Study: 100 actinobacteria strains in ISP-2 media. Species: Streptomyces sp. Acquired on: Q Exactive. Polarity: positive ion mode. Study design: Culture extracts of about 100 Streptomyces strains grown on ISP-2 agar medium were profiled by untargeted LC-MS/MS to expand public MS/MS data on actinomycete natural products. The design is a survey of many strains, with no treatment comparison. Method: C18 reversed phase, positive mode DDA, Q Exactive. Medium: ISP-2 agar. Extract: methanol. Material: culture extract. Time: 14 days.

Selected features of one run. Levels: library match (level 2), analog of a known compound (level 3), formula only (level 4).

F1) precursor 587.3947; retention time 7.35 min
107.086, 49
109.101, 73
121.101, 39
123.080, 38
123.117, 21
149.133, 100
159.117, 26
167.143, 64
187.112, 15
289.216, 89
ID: Ion formula C35H55O7+; adduct and structure open.
Assigned peaks: m/z 107.086 C8H11+; m/z 109.101 C8H13+; m/z 121.101 C9H13+; m/z 123.080 C8H11O+; m/z 123.117 C9H15+; m/z 149.133 C11H17+; m/z 159.117 C12H15+; m/z 167.143 C11H19O+; m/z 187.112 C13H15O+; m/z 289.216 C19H29O2+

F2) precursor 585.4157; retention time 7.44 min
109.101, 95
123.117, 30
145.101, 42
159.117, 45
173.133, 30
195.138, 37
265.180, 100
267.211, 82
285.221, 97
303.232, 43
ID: Ion formula C36H57O6+; adduct and structure open.
Assigned peaks: m/z 109.101 C8H13+; m/z 123.117 C9H15+; m/z 145.101 C11H13+; m/z 159.117 C12H15+; m/z 173.133 C13H17+; m/z 195.138 C12H19O2+; m/z 265.180 C16H25O3+; m/z 267.211 C20H27+; m/z 285.221 C20H29O+; m/z 303.232 C20H31O2+

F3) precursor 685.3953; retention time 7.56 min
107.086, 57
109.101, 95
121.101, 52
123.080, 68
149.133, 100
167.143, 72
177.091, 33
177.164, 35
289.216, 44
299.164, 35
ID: Ion formula C39H57O10+; adduct and structure open. Another ion of the same compound would help confirm this.
Assigned peaks: m/z 107.086 C8H11+; m/z 109.101 C8H13+; m/z 121.101 C9H13+; m/z 123.080 C8H11O+; m/z 149.133 C11H17+; m/z 167.143 C11H19O+; m/z 177.091 C11H13O2+; m/z 177.164 C13H21+; m/z 289.216 C19H29O2+; m/z 299.164 C19H23O3+

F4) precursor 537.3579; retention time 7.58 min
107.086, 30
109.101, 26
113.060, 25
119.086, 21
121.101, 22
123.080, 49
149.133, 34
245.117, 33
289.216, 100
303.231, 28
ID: Best ion formula, uncertain: C34H49O5+.
Assigned peaks: m/z 107.086 C8H11+; m/z 109.101 C8H13+; m/z 113.060 C6H9O2+; m/z 119.086 C9H11+; m/z 121.101 C9H13+; m/z 123.080 C8H11O+; m/z 149.133 C11H17+; m/z 245.117 C15H17O3+; m/z 289.216 C19H29O2+; m/z 303.231 C20H31O2+

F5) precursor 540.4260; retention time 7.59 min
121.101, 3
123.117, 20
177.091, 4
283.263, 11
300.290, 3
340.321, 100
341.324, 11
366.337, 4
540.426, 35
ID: Ion formula C31H58NO6+; adduct and structure open. Likely class: Fatty Acyls.
Assigned peaks: m/z 123.117 C9H15+; m/z 283.263 C18H35O2+; m/z 340.321 C21H42NO2+; m/z 540.426 C31H58NO6+ (precursor)

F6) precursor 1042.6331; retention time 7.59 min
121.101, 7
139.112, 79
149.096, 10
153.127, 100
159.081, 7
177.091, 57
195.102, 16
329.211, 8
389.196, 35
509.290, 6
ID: Formula C54H88O18, ion [M+NH4]+. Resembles Elaiophylin (CCC1C(C)OC(O)(C(C)C(O)C(C)C2OC(=O)C=CC=CC(C)C(C(C)C(O)C(C)C3(O)CC(OC4CC(O)C(O)C(C)O4)C(CC)C(C)O3)OC(=O)C=CC=CC2C)CC1OC1CC(O)C(O)C(C)O1) but not peak for peak; possibly an isomer. Belongs to Phenylpropanoids and polyketides > Macrolides and analogues.
Assigned peaks: m/z 121.101 C9H13+; m/z 149.096 C10H13O+; m/z 153.127 C10H17O+; m/z 159.081 C11H11O+; m/z 177.091 C11H13O2+; m/z 195.102 C11H15O3+; m/z 329.211 C21H29O3+; m/z 389.196 C22H29O6+

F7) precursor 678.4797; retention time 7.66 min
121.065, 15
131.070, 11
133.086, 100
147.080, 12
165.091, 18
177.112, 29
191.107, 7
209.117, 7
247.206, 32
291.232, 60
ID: Ion formula C35H68NO11+; adduct and structure open. Likely class: Phenol ethers.
Assigned peaks: m/z 121.065 C8H9O+; m/z 131.070 C6H11O3+; m/z 133.086 C6H13O3+; m/z 147.080 C10H11O+; m/z 165.091 C10H13O2+; m/z 177.112 C8H17O4+; m/z 191.107 C12H15O2+; m/z 209.117 C12H17O3+; m/z 247.206 C17H27O+; m/z 291.232 C19H31O2+

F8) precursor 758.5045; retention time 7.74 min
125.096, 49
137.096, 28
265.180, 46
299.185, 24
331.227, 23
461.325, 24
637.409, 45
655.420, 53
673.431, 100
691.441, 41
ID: C40H72NO12+; most likely C40H68O12 as [M+NH4]+. No structure assigned.
Assigned peaks: m/z 125.096 C8H13O+; m/z 137.096 C9H13O+; m/z 265.180 C16H25O3+; m/z 299.185 C16H27O5+; m/z 331.227 C21H31O3+; m/z 461.325 C28H45O5+; m/z 655.420 C39H59O8+; m/z 673.431 C39H61O9+; m/z 691.441 C39H63O10+

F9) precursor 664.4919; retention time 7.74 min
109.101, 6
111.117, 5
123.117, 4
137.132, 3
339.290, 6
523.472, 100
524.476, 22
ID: Fragments are those of a phosphatidylethanolamine. Mass fits PE 30:0, C35H70NO8P, as [M+H]+. Only the total of carbons and double bonds is known.
Assigned peaks: m/z 109.101 C8H13+; m/z 111.117 C8H15+; m/z 123.117 C9H15+; m/z 339.290 C21H39O3+; m/z 523.472 C33H63O4+

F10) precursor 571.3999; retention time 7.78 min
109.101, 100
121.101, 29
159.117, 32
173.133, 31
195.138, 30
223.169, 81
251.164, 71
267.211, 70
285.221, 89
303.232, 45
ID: Ion formula C35H55O6+; adduct and structure open.
Assigned peaks: m/z 109.101 C8H13+; m/z 121.101 C9H13+; m/z 159.117 C12H15+; m/z 173.133 C13H17+; m/z 195.138 C12H19O2+; m/z 223.169 C14H23O2+; m/z 251.164 C15H23O3+; m/z 267.211 C20H27+; m/z 285.221 C20H29O+; m/z 303.232 C20H31O2+

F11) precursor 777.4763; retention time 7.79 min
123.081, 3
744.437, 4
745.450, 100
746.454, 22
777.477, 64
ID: C41H70NaO12+; most likely C41H70O12 as [M+Na]+. No structure assigned.
Assigned peaks: m/z 745.450 C40H66NaO11+; m/z 777.477 C41H70NaO12+ (precursor)

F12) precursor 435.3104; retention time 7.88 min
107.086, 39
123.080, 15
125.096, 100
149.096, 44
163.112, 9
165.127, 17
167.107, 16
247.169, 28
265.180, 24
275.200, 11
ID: Ion formula C26H43O5+; adduct and structure open.
Assigned peaks: m/z 107.086 C8H11+; m/z 123.080 C8H11O+; m/z 125.096 C8H13O+; m/z 149.096 C10H13O+; m/z 163.112 C11H15O+; m/z 165.127 C11H17O+; m/z 167.107 C10H15O2+; m/z 247.169 C16H23O2+; m/z 265.180 C16H25O3+; m/z 275.200 C18H27O2+

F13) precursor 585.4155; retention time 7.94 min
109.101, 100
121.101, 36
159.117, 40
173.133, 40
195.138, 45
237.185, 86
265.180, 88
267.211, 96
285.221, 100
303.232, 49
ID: Ion formula C36H57O6+; adduct and structure open.
Assigned peaks: m/z 109.101 C8H13+; m/z 121.101 C9H13+; m/z 159.117 C12H15+; m/z 173.133 C13H17+; m/z 195.138 C12H19O2+; m/z 237.185 C15H25O2+; m/z 265.180 C16H25O3+; m/z 267.211 C20H27+; m/z 285.221 C20H29O+; m/z 303.232 C20H31O2+

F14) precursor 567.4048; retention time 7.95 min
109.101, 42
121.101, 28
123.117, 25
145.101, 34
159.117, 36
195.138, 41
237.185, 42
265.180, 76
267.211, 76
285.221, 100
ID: Ion formula C36H55O5+; adduct and structure open.
Assigned peaks: m/z 109.101 C8H13+; m/z 121.101 C9H13+; m/z 123.117 C9H15+; m/z 145.101 C11H13+; m/z 159.117 C12H15+; m/z 195.138 C12H19O2+; m/z 237.185 C15H25O2+; m/z 265.180 C16H25O3+; m/z 267.211 C20H27+; m/z 285.221 C20H29O+

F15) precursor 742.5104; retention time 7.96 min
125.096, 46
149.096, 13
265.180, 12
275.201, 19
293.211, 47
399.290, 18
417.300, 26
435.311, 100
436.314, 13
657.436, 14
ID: [M+NH4]+ of C40H68O11: Nigericin, COC1CC(CC2CCC(C)C(C(C)C(=O)O)O2)OC2(OC(C)(C3CCC(C)(C4OC(C5OC(O)(CO)C(C)CC5C)CC4C)O3)CC2C)C1C, or an isomer much like it.
Assigned peaks: m/z 125.096 C8H13O+; m/z 149.096 C10H13O+; m/z 265.180 C16H25O3+; m/z 275.201 C18H27O2+; m/z 293.211 C18H29O3+; m/z 399.290 C26H39O3+; m/z 417.300 C26H41O4+; m/z 435.311 C26H43O5+; m/z 657.436 C39H61O8+
Candidates for C40H68O11 [M+NH4]+, with the chance of each: Nigericin, COC1CC(CC2CCC(C)C(C(C)C(=O)O)O2)OC2(OC(C)(C3CCC(C)(C4OC(C5OC(O)(CO)C(C)CC5C)CC4C)O3)CC2C)C1C (0.08); Abierixin, COC1CC(CC(O)CCC(C)C=C(C)C(=O)O)OC2(OC(C)(C3CCC(C)(C4OC(C5OC(O)(CO)C(C)CC5C)CC4C)O3)CC2C)C1C (0.04); other (0.88)

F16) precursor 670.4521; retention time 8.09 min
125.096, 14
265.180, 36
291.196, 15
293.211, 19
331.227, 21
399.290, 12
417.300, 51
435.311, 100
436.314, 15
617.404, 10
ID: C36H64NO10+; most likely C36H60O10 as [M+NH4]+. No structure assigned.
Assigned peaks: m/z 125.096 C8H13O+; m/z 265.180 C16H25O3+; m/z 291.196 C18H27O3+; m/z 293.211 C18H29O3+; m/z 331.227 C21H31O3+; m/z 417.300 C26H41O4+; m/z 435.311 C26H43O5+; m/z 617.404 C36H57O8+

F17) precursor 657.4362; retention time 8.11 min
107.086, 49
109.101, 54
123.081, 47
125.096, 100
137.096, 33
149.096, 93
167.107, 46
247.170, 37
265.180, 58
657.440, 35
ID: Ion formula C39H61O8+; adduct and structure open.
Assigned peaks: m/z 107.086 C8H11+; m/z 109.101 C8H13+; m/z 123.081 C8H11O+; m/z 125.096 C8H13O+; m/z 137.096 C9H13O+; m/z 149.096 C10H13O+; m/z 167.107 C10H15O2+; m/z 247.170 C16H23O2+; m/z 265.180 C16H25O3+; m/z 657.440 C39H61O8+ (precursor)

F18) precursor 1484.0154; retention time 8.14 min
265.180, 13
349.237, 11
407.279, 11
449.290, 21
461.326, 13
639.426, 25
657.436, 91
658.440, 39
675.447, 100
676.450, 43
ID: No confident match or formula.

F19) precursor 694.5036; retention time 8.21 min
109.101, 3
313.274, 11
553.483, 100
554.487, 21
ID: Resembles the [M+H]+ spectrum of PE 30:0 (m/z 664.4912); the precursor differs by +CH2O. Ion C36H73NO9P+, neutral C36H72NO9P. The link is tentative.
Assigned peaks: m/z 109.101 C8H13+; m/z 553.483 C34H65O5+

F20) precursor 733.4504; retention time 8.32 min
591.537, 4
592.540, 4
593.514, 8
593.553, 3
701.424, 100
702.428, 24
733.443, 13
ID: No annotation.

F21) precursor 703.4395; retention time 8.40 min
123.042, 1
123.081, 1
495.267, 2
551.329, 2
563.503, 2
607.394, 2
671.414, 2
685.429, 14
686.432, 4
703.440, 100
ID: C38H64NaO10+; most likely C38H64O10 as [M+Na]+. No structure assigned. Another ion of the same compound would help confirm this.
Assigned peaks: m/z 123.042 C5H8NaO2+; m/z 123.081 C8H11O+; m/z 671.414 C37H60NaO9+; m/z 685.429 C38H62NaO9+; m/z 703.440 C38H64NaO10+ (precursor)

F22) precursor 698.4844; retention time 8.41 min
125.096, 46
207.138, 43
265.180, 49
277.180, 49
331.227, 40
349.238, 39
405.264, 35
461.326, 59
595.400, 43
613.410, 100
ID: C38H68NO10+; most likely C38H64O10 as [M+NH4]+. No structure assigned.
Assigned peaks: m/z 125.096 C8H13O+; m/z 207.138 C13H19O2+; m/z 265.180 C16H25O3+; m/z 277.180 C17H25O3+; m/z 331.227 C21H31O3+; m/z 349.238 C21H33O4+; m/z 405.264 C24H37O5+; m/z 461.326 C28H45O5+; m/z 595.400 C37H55O6+; m/z 613.410 C37H57O7+

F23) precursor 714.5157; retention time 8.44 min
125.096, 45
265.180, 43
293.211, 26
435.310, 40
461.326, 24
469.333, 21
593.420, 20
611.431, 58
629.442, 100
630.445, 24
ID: C39H72NO10+; most likely C39H68O10 as [M+NH4]+. No structure assigned.
Assigned peaks: m/z 125.096 C8H13O+; m/z 265.180 C16H25O3+; m/z 293.211 C18H29O3+; m/z 435.310 C26H43O5+; m/z 611.431 C38H59O6+; m/z 629.442 C38H61O7+

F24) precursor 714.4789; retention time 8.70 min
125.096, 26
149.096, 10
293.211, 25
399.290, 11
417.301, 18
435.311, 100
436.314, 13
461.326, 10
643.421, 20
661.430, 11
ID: C38H68NO11+; most likely C38H64O11 as [M+NH4]+. No structure assigned.
Assigned peaks: m/z 125.096 C8H13O+; m/z 149.096 C10H13O+; m/z 293.211 C18H29O3+; m/z 417.301 C26H41O4+; m/z 435.311 C26H43O5+; m/z 461.326 C28H45O5+; m/z 643.421 C38H59O8+; m/z 661.430 C38H61O9+
